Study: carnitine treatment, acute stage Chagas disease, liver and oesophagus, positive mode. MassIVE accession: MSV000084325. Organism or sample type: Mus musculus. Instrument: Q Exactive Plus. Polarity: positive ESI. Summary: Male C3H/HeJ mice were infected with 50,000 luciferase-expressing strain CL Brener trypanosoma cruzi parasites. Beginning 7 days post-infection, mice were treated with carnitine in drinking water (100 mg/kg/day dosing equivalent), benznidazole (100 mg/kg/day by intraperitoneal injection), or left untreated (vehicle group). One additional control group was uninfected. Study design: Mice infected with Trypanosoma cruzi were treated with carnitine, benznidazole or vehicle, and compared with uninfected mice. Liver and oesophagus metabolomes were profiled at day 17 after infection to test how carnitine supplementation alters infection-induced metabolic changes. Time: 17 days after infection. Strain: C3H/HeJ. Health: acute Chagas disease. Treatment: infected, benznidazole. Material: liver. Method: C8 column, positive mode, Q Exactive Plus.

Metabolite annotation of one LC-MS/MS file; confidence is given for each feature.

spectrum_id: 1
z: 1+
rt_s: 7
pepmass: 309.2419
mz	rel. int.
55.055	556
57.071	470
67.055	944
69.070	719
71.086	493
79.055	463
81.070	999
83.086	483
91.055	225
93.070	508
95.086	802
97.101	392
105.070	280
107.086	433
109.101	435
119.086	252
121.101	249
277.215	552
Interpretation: Composition C19H33O3+; not identified further. Estimated probability 1.00.
Peaks:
55.055 C4H7+
57.071 C4H9+
67.055 C5H7+
69.070 C5H9+
71.086 C5H11+
79.055 C6H7+
81.070 C6H9+
83.086 C6H11+
91.055 C7H7+
93.070 C7H9+
95.086 C7H11+
97.101 C7H13+
105.070 C8H9+
107.086 C8H11+
109.101 C8H13+
119.086 C9H11+
121.101 C9H13+
277.215 C18H29O2+ loss of CH4O

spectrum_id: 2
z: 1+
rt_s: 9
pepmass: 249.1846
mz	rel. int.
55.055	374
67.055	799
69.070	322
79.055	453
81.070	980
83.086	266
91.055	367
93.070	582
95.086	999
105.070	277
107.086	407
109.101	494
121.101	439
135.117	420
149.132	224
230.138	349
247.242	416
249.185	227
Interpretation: Composition C16H25O2+; not identified further. Estimated probability 1.00.
Peaks:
55.055 C4H7+
67.055 C5H7+
69.070 C5H9+
79.055 C6H7+
81.070 C6H9+
83.086 C6H11+
91.055 C7H7+
93.070 C7H9+
95.086 C7H11+
105.070 C8H9+
107.086 C8H11+
109.101 C8H13+
121.101 C9H13+
135.117 C10H15+
149.132 C11H17+
249.185 C16H25O2+ precursor

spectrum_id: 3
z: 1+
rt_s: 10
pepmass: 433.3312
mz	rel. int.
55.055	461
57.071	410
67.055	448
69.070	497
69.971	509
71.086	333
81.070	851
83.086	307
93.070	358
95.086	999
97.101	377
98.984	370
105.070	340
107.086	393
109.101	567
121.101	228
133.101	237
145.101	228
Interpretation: Composition C27H45O4+; not identified further. Likely class: Steroids and steroid derivatives. Estimated probability 1.00.
Peaks:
55.055 C4H7+
57.071 C4H9+
67.055 C5H7+
69.070 C5H9+
71.086 C5H11+
81.070 C6H9+
83.086 C6H11+
93.070 C7H9+
95.086 C7H11+
97.101 C7H13+
105.070 C8H9+
107.086 C8H11+
109.101 C8H13+
121.101 C9H13+
133.101 C10H13+
145.101 C11H13+

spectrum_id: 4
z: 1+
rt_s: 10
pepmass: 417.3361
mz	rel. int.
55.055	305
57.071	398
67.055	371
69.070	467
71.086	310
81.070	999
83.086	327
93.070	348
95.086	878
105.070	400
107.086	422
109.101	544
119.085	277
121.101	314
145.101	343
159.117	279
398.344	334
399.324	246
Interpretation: Composition C27H45O3+; not identified further. Estimated probability 1.00.
Peaks:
55.055 C4H7+
57.071 C4H9+
67.055 C5H7+
69.070 C5H9+
71.086 C5H11+
81.070 C6H9+
83.086 C6H11+
93.070 C7H9+
95.086 C7H11+
105.070 C8H9+
107.086 C8H11+
109.101 C8H13+
119.085 C9H11+
121.101 C9H13+
145.101 C11H13+
159.117 C12H15+
399.324 C27H43O2+ loss of H2O

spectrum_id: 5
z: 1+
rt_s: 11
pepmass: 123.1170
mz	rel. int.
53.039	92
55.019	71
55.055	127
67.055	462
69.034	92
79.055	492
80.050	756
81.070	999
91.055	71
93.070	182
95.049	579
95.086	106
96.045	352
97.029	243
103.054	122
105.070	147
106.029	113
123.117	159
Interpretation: Composition C9H15+; not identified further. Estimated probability 1.00.
Peaks:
53.039 C4H5+ loss of C5H10
55.055 C4H7+ loss of C5H8
67.055 C5H7+ loss of C4H8
79.055 C6H7+ loss of C3H8
81.070 C6H9+ loss of C3H6
93.070 C7H9+ loss of C2H6
95.086 C7H11+ loss of C2H4
123.117 C9H15+ precursor

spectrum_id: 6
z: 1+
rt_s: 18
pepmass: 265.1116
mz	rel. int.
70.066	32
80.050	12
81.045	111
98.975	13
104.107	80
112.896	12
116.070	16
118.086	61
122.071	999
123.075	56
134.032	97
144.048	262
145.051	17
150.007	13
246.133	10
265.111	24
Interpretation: Composition C12H17N4OS+; not identified further. Estimated probability 1.00.
Peaks:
81.045 C4H5N2+
122.071 C6H8N3+
144.048 C6H10NOS+
265.111 C12H17N4OS+ precursor

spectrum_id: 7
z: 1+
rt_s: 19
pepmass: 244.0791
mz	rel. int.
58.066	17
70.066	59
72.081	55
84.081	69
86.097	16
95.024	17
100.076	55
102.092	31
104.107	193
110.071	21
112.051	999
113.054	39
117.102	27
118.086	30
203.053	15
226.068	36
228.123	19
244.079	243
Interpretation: Likely formula C8H15NO6 ([M+Na]+, ion C8H15NNaO6+). Estimated probability 0.94.
Possible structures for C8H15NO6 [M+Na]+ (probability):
N-acetylglucosamine, CC(=O)NC1C(O)OC(CO)C(O)C1O, p=8%
N-Acetyl-D-Mannosamine, CC(=O)NC(C=O)C(O)C(O)C(O)CO, p=7%
none of these, p=85%
Peaks:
70.066 C4H8N+
72.081 C4H10N+
84.081 C5H10N+
100.076 C5H10NO+
104.107 C5H14NO+
244.079 C8H15NNaO6+ precursor

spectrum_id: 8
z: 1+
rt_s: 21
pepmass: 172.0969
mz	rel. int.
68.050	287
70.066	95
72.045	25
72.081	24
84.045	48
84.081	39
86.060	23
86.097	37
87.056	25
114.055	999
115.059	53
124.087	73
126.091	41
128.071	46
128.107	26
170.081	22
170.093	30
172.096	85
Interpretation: Likely formula C8H13NO3 ([M+H]+, ion C8H14NO3+). Estimated probability 0.85.
Possible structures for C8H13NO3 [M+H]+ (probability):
CC(=O)CC1CCC(C(=O)O)N1 (in silico), p=12%
none of these, p=88%
Peaks:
68.050 C4H6N+
70.066 C4H8N+
84.045 C4H6NO+ loss of C4H8O2
114.055 C5H8NO2+ loss of C3H6O
126.091 C7H12NO+ loss of CH2O2
128.071 C6H10NO2+ loss of C2H4O

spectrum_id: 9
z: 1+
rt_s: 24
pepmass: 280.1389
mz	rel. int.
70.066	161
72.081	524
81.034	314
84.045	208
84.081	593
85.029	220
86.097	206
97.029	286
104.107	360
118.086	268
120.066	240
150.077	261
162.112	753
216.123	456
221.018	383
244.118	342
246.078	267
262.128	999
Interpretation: Likely formula C11H21NO7 ([M+H]+, ion C11H22NO7+). Estimated probability 0.97.
Possible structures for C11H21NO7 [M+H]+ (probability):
N-(1-Deoxy-1-fructosyl)valine, CC(C)C(NCC1(O)OC(CO)C(O)C1O)C(=O)O, p=7%
CC(C)C(N)C(=O)OCC(=O)C(O)C(O)C(O)CO, p=7%
N-(1-deoxy-fructopyranos-1-yl)-valine betaine, CC(C)C(NCC1(O)OCC(O)C(O)C1O)C(=O)O, p=7%
CC(C)C(NCC(=O)C(O)C(O)C(O)CO)C(=O)O, p=6%
CC(C)C(N)C(=O)OCC1(O)OC(CO)C(O)C1O, p=3%
none of these, p=70%
Peaks:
70.066 C4H8N+
72.081 C4H10N+
81.034 C5H5O+
84.045 C4H6NO+
84.081 C5H10N+
85.029 C4H5O2+
86.097 C5H12N+
97.029 C5H5O2+
104.107 C5H14NO+
118.086 C5H12NO2+
120.066 C4H10NO3+
150.077 C5H12NO4+
162.112 C7H16NO3+
216.123 C10H18NO4+ loss of CH2O2 + H2O
244.118 C11H18NO5+ loss of 2 H2O
262.128 C11H20NO6+ loss of H2O

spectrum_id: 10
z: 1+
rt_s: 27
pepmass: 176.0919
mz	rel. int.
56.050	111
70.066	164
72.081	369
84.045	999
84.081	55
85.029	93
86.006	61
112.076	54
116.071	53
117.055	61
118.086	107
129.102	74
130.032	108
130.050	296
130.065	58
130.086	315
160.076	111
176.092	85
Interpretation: Likely formula C7H13NO4 ([M+H]+, ion C7H14NO4+). Likely class: Carboxylic acids and derivatives. Estimated probability 0.95.
Possible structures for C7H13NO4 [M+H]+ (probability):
Poly(gamma-ethyl L-glutamate), CCOC(=O)CCC(N)C(=O)O, p=13%
none of these, p=87%
Peaks:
56.050 C3H6N+
70.066 C4H8N+
72.081 C4H10N+
84.045 C4H6NO+ loss of C3H8O3
84.081 C5H10N+ loss of C2H4O4
85.029 C4H5O2+ loss of C3H9NO2
112.076 C6H10NO+ loss of CH2O2 + H2O
116.071 C5H10NO2+ loss of C2H4O2
117.055 C5H9O3+ loss of C2H5NO
118.086 C5H12NO2+ loss of C2H2O2
130.050 C5H8NO3+ loss of C2H6O
130.086 C6H12NO2+ loss of CH2O2
176.092 C7H14NO4+ precursor

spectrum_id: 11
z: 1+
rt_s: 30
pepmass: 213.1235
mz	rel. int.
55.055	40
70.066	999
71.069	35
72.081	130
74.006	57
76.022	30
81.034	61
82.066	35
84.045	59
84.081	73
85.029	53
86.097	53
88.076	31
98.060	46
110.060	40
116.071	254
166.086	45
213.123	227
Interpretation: Composition C10H17N2O3+; not identified further. Likely class: Carboxylic acids and derivatives. Estimated probability 0.93.
Peaks:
55.055 C4H7+
70.066 C4H8N+
72.081 C4H10N+
81.034 C5H5O+
84.045 C4H6NO+
84.081 C5H10N+
85.029 C4H5O2+
86.097 C5H12N+
98.060 C5H8NO+
116.071 C5H10NO2+ loss of C5H7NO
166.086 C9H12NO2+ loss of CH5NO
213.123 C10H17N2O3+ precursor

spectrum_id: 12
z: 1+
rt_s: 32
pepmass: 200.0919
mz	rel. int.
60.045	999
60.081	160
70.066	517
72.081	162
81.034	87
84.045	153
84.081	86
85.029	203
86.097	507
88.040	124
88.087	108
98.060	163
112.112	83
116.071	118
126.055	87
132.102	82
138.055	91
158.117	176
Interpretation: Best ion formula, uncertain: C9H14NO4+. Estimated probability 0.53.
Peaks:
60.045 C2H6NO+
60.081 C3H10N+
70.066 C4H8N+
72.081 C4H10N+
81.034 C5H5O+
84.045 C4H6NO+
84.081 C5H10N+
85.029 C4H5O2+
86.097 C5H12N+
88.040 C3H6NO2+
98.060 C5H8NO+
112.112 C7H14N+ loss of C2O4
116.071 C5H10NO2+ loss of C4H4O2
126.055 C6H8NO2+ loss of C3H6O2
138.055 C7H8NO2+ loss of C2H6O2

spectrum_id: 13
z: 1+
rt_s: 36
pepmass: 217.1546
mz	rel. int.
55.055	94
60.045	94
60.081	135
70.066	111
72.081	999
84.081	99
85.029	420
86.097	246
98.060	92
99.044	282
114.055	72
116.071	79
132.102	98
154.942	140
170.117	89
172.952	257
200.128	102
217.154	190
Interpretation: Composition C10H21N2O3+; not identified further. Estimated probability 0.97.
Peaks:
55.055 C4H7+
60.045 C2H6NO+
60.081 C3H10N+
70.066 C4H8N+
72.081 C4H10N+
84.081 C5H10N+
85.029 C4H5O2+
86.097 C5H12N+
98.060 C5H8NO+
99.044 C5H7O2+
114.055 C5H8NO2+
116.071 C5H10NO2+
132.102 C6H14NO2+ loss of C4H7NO
170.117 C9H16NO2+ loss of CH5NO
200.128 C10H18NO3+ loss of NH3
217.154 C10H21N2O3+ precursor

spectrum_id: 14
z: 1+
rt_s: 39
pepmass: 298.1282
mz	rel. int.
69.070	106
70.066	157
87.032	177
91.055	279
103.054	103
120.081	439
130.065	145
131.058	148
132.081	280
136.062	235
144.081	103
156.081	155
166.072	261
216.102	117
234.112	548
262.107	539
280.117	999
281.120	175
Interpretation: Likely formula C14H19NO6 ([M+H]+, ion C14H20NO6+). Likely class: Carboxylic acids and derivatives. Estimated probability 0.93.
Possible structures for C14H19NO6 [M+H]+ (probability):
O=C(O)C(Cc1ccccc1)NCC1(O)OCC(O)C1O, p=24%
O=C(O)C(Cc1ccccc1)NCC(=O)C(O)C(O)CO, p=19%
none of these, p=57%
Peaks:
69.070 C5H9+
70.066 C4H8N+
91.055 C7H7+
103.054 C8H7+
120.081 C8H10N+
130.065 C9H8N+
132.081 C9H10N+
136.062 C4H10NO4+
144.081 C10H10N+
156.081 C11H10N+
216.102 C13H14NO2+ loss of CH6O4
234.112 C13H16NO3+ loss of CH2O2 + H2O
262.107 C14H16NO4+ loss of 2 H2O
280.117 C14H18NO5+ loss of H2O

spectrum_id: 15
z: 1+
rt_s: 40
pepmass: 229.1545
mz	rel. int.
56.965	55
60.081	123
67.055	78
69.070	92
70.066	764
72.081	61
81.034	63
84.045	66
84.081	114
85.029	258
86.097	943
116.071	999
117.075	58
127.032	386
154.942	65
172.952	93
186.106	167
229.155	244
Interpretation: Likely formula C11H20N2O3 ([M+H]+, ion C11H21N2O3+). Estimated probability 0.95.
Possible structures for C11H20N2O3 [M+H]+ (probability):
H-Ile-Pro-OH, CCC(C)C(N)C(=O)N1CCCC1C(=O)O, p=14%
Leucylproline, CC(C)CC(N)C(=O)N1CCCC1C(=O)O, p=9%
none of these, p=77%
Peaks:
60.081 C3H10N+
67.055 C5H7+
69.070 C5H9+
70.066 C4H8N+
72.081 C4H10N+
81.034 C5H5O+
84.045 C4H6NO+
84.081 C5H10N+
85.029 C4H5O2+
86.097 C5H12N+
116.071 C5H10NO2+
229.155 C11H21N2O3+ precursor

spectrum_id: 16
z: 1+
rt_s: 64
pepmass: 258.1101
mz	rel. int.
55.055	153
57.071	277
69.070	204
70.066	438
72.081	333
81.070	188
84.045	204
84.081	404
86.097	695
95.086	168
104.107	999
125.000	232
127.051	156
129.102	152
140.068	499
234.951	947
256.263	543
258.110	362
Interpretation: Composition C8H21NO6P+; not identified further. Estimated probability 0.94.
Peaks:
55.055 C4H7+
57.071 C4H9+
69.070 C5H9+
70.066 C4H8N+
72.081 C4H10N+
81.070 C6H9+
84.045 C4H6NO+
84.081 C5H10N+
86.097 C5H12N+
95.086 C7H11+
104.107 C5H14NO+
125.000 C2H6O4P+
258.110 C8H21NO6P+ precursor

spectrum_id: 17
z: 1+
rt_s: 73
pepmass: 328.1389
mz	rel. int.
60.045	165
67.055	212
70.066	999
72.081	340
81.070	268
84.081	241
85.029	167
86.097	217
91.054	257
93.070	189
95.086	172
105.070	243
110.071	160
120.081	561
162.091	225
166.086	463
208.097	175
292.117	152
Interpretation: Likely formula C15H21NO7 ([M+H]+, ion C15H22NO7+). Estimated probability 0.94.
Possible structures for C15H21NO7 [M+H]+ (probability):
O=CC(NC(Cc1ccccc1)C(=O)O)C(O)C(O)C(O)CO, p=22%
O=C(O)C(Cc1ccccc1)NC1OC(CO)C(O)C(O)C1O (in silico), p=8%
none of these, p=70%
Peaks:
60.045 C2H6NO+
67.055 C5H7+
70.066 C4H8N+
72.081 C4H10N+
81.070 C6H9+
84.081 C5H10N+
85.029 C4H5O2+
86.097 C5H12N+
91.054 C7H7+
93.070 C7H9+
95.086 C7H11+
105.070 C8H9+
120.081 C8H10N+
162.091 C10H12NO+
166.086 C9H12NO2+
208.097 C11H14NO3+
292.117 C15H18NO5+ loss of 2 H2O

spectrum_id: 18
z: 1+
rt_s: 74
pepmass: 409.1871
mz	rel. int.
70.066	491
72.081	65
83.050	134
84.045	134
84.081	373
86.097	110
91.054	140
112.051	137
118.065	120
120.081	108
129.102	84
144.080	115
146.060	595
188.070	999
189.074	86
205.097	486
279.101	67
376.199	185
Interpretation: Composition C22H25N4O4+; not identified further. Likely class: Indoles and derivatives. Estimated probability 1.00.
Possible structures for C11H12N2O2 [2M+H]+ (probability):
Tryptophan, NC(Cc1c[nH]c2ccccc12)C(=O)O, p=30%
none of these, p=70%
Peaks:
70.066 C4H8N+
72.081 C4H10N+
83.050 C5H7O+
84.045 C4H6NO+
84.081 C5H10N+
86.097 C5H12N+
91.054 C7H7+
112.051 C4H6N3O+
118.065 C8H8N+
120.081 C8H10N+
129.102 C6H13N2O+
144.080 C10H10N+
146.060 C9H8NO+
188.070 C11H10NO2+
205.097 C11H13N2O2+
279.101 C18H15O3+

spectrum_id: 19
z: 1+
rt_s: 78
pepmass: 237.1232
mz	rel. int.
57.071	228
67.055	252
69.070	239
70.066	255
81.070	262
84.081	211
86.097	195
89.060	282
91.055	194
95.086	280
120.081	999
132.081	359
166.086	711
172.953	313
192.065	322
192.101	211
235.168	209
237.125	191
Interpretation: Likely formula C12H16N2O3 ([M+H]+, ion C12H17N2O3+). Estimated probability 0.82.
Possible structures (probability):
3-phenyl-2-(prop-2-enoylamino)propanoic acid, C=CC(=O)NC(Cc1ccccc1)C(=O)O as [M+NH4]+, p=6%
beta-Ala-Phe, NCCC(=O)NC(Cc1ccccc1)C(=O)O as [M+H]+, p=4%
none of these, p=90%
Peaks:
57.071 C4H9+
67.055 C5H7+
69.070 C5H9+
70.066 C4H8N+
81.070 C6H9+
84.081 C5H10N+
86.097 C5H12N+
91.055 C7H7+
95.086 C7H11+
120.081 C8H10N+
132.081 C9H10N+
166.086 C9H12NO2+ loss of C3H5NO
192.065 C10H10NO3+ loss of C2H7N
192.101 C11H14NO2+ loss of CH3NO
237.125 C12H17N2O3+ precursor

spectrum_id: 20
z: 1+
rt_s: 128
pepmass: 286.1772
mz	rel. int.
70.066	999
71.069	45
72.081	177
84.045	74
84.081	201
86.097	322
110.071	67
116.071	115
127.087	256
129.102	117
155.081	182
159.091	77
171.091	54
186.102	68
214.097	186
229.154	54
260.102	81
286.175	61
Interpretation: Likely formula C13H23N3O4 ([M+H]+, ion C13H24N3O4+). Estimated probability 0.95.
Possible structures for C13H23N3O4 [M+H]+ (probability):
Gly-Pro-Ile, CCC(C)C(NC(=O)C1CCCN1C(=O)CN)C(=O)O, p=15%
Gly-Pro-Leu, CC(C)CC(NC(=O)C1CCCN1C(=O)CN)C(=O)O, p=10%
none of these, p=75%
Peaks:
70.066 C4H8N+
72.081 C4H10N+
84.045 C4H6NO+
84.081 C5H10N+
86.097 C5H12N+
110.071 C5H8N3+
116.071 C5H10NO2+
127.087 C6H11N2O+
129.102 C6H13N2O+
155.081 C7H11N2O2+
159.091 C10H11N2+
171.091 C11H11N2+
186.102 C11H12N3+
229.154 C11H21N2O3+ loss of C2H3NO
286.175 C13H24N3O4+ precursor

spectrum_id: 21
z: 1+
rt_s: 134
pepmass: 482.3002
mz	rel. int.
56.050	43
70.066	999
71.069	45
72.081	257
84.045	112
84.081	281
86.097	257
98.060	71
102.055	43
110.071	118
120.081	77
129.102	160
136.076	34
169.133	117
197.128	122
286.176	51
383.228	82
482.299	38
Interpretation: Likely formula C23H39N5O6 ([M+H]+, ion C23H40N5O6+). Estimated probability 0.91.
Possible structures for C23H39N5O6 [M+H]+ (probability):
CC(NC(=O)C(NC(=O)C1CCCN1C(=O)C1CCCN1C(=O)C(N)C(C)C)C(C)C)C(=O)O (in silico), p=17%
none of these, p=83%
Peaks:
56.050 C3H6N+
70.066 C4H8N+
72.081 C4H10N+
84.045 C4H6NO+
84.081 C5H10N+
86.097 C5H12N+
98.060 C5H8NO+
102.055 C4H8NO2+
110.071 C5H8N3+
120.081 C8H10N+
129.102 C6H13N2O+
169.133 C9H17N2O+
197.128 C10H17N2O2+
286.176 C13H24N3O4+
383.228 C18H31N4O5+ loss of C5H9NO
482.299 C23H40N5O6+ precursor

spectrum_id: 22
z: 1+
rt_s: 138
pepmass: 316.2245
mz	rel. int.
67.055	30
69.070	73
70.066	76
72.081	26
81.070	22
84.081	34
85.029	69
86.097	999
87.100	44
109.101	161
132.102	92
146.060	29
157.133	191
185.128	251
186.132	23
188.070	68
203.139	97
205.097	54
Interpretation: Likely formula C15H29N3O4 ([M+H]+, ion C15H30N3O4+). Estimated probability 0.91.
Peaks:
69.070 C5H9+
70.066 C4H8N+
85.029 C4H5O2+
86.097 C5H12N+
109.101 C8H13+
132.102 C6H14NO2+
157.133 C8H17N2O+
185.128 C9H17N2O2+
203.139 C9H19N2O3+

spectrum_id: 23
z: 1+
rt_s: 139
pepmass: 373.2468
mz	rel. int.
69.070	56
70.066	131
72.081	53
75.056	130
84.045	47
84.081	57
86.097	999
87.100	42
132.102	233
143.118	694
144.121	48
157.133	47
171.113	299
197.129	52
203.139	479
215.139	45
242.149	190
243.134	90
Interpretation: Likely formula C17H32N4O5 ([M+H]+, ion C17H33N4O5+). Estimated probability 0.97.
Peaks:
69.070 C5H9+
70.066 C4H8N+
72.081 C4H10N+
75.056 C2H7N2O+
84.045 C4H6NO+
84.081 C5H10N+
86.097 C5H12N+
132.102 C6H14NO2+
143.118 C7H15N2O+
157.133 C8H17N2O+
171.113 C8H15N2O2+
197.129 C10H17N2O2+
203.139 C9H19N2O3+
215.139 C10H19N2O3+
242.149 C11H20N3O3+
243.134 C11H19N2O4+

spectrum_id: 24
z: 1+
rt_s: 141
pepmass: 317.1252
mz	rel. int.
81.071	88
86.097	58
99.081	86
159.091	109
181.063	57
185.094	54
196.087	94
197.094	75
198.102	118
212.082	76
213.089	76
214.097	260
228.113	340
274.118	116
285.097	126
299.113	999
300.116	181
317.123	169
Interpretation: Likely formula C15H16N4O4 ([M+H]+, ion C15H17N4O4+). Likely class: Pteridines and derivatives. Estimated probability 0.92.
Peaks:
86.097 C5H12N+
99.081 C6H11O+
159.091 C10H11N2+
196.087 C12H10N3+
198.102 C12H12N3+
212.082 C12H10N3O+
214.097 C12H12N3O+
228.113 C13H14N3O+ loss of C2H3NO3
274.118 C14H16N3O3+ loss of HNCO
285.097 C14H13N4O3+ loss of CH4O
299.113 C15H15N4O3+ loss of H2O
317.123 C15H17N4O4+ precursor

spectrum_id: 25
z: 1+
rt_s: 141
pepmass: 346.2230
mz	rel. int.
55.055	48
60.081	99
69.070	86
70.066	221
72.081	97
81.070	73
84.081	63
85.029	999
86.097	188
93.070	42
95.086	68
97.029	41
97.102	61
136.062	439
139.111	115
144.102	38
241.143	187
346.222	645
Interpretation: Level 3: CAR 10:1;O2 | C17H31NO6 | [M+H]+.
Peaks:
55.055 C4H7+
60.081 C3H10N+
69.070 C5H9+
70.066 C4H8N+
72.081 C4H10N+
81.070 C6H9+
84.081 C5H10N+
85.029 C4H5O2+
86.097 C5H12N+
93.070 C7H9+
95.086 C7H11+
97.029 C5H5O2+
97.102 C7H13+
136.062 C4H10NO4+
139.111 C9H15O+
241.143 C13H21O4+
346.222 C17H32NO6+ precursor

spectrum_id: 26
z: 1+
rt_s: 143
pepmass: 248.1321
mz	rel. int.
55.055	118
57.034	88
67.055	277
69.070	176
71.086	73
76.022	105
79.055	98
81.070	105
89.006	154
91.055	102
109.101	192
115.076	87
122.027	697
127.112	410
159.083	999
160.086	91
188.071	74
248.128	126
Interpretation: Likely formula C11H21NO3S ([M+H]+, ion C11H22NO3S+). Estimated probability 0.96.
Possible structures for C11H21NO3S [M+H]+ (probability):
CCCCCC(=O)CCSCC(N)C(=O)O (in silico), p=16%
none of these, p=84%
Peaks:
55.055 C4H7+
57.034 C3H5O+
67.055 C5H7+
69.070 C5H9+
71.086 C5H11+
76.022 C2H6NS+
79.055 C6H7+
81.070 C6H9+
89.006 C3H5OS+
91.055 C7H7+
109.101 C8H13+
115.076 C6H11O2+
122.027 C3H8NO2S+
127.112 C8H15O+
159.083 C8H15OS+ loss of C3H7NO2

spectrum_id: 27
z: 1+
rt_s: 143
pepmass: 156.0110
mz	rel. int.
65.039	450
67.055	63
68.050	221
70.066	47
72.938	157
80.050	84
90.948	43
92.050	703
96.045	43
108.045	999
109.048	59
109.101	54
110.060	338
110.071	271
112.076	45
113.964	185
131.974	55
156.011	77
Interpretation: C6H7NO3S, seen as [M+H-H2O]+; assigned to Sulfanilic acid, Nc1ccc(S(=O)(=O)O)cc1. Likely class: Benzene and substituted derivatives. Estimated probability 0.94.
Possible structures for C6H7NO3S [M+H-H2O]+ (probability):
Sulfanilic acid, Nc1ccc(S(=O)(=O)O)cc1, p=94%
none of these, p=6%
Peaks:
65.039 C5H5+ loss of CHNO2S
68.050 C4H6N+ loss of C2O2S
80.050 C5H6N+ loss of CO2S
92.050 C6H6N+ loss of O2S
96.045 C5H6NO+ loss of COS
108.045 C6H6NO+ loss of OS
113.964 C3NO2S+ loss of C3H6
156.011 C6H6NO2S+ precursor

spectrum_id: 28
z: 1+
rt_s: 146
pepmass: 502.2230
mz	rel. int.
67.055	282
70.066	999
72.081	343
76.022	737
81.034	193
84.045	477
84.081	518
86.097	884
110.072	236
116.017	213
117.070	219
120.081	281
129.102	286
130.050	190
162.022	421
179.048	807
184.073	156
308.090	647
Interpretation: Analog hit: *NC(CCC(=O)NC(CS)C(=O)NCC(=O)O)C(=O)O with * = one 12:3 acyl chain | [M+H]+ | delta +18.0106 | +H2O. That gives C22H36N3O8S+. Suggests water added: a hydrated form, or a less dehydrated ion of the same compound. The formula is firmer than the structure.
Peaks:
67.055 C5H7+
70.066 C4H8N+
72.081 C4H10N+
76.022 C2H6NS+
81.034 C5H5O+
84.045 C4H6NO+
84.081 C5H10N+
86.097 C5H12N+
110.072 C5H8N3+
116.017 C4H6NOS+
117.070 C9H9+
120.081 C8H10N+
130.050 C5H8NO3+
162.022 C5H8NO3S+
179.048 C5H11N2O3S+
184.073 C7H10N3O3+
308.090 C10H18N3O6S+

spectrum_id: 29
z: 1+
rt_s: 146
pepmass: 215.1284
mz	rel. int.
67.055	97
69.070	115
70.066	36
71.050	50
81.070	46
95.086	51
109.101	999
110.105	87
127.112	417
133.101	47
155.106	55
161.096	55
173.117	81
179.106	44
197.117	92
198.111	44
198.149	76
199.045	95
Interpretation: Likely formula C11H18O4 ([M+H]+, ion C11H19O4+). Estimated probability 0.95.
Peaks:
67.055 C5H7+
69.070 C5H9+
71.050 C4H7O+
81.070 C6H9+
95.086 C7H11+
109.101 C8H13+
127.112 C8H15O+ loss of C3H4O3
133.101 C10H13+ loss of CH6O4
155.106 C9H15O2+ loss of C2H4O2
161.096 C11H13O+ loss of 3 H2O
173.117 C9H17O3+ loss of C2H2O
179.106 C11H15O2+ loss of 2 H2O
197.117 C11H17O3+ loss of H2O
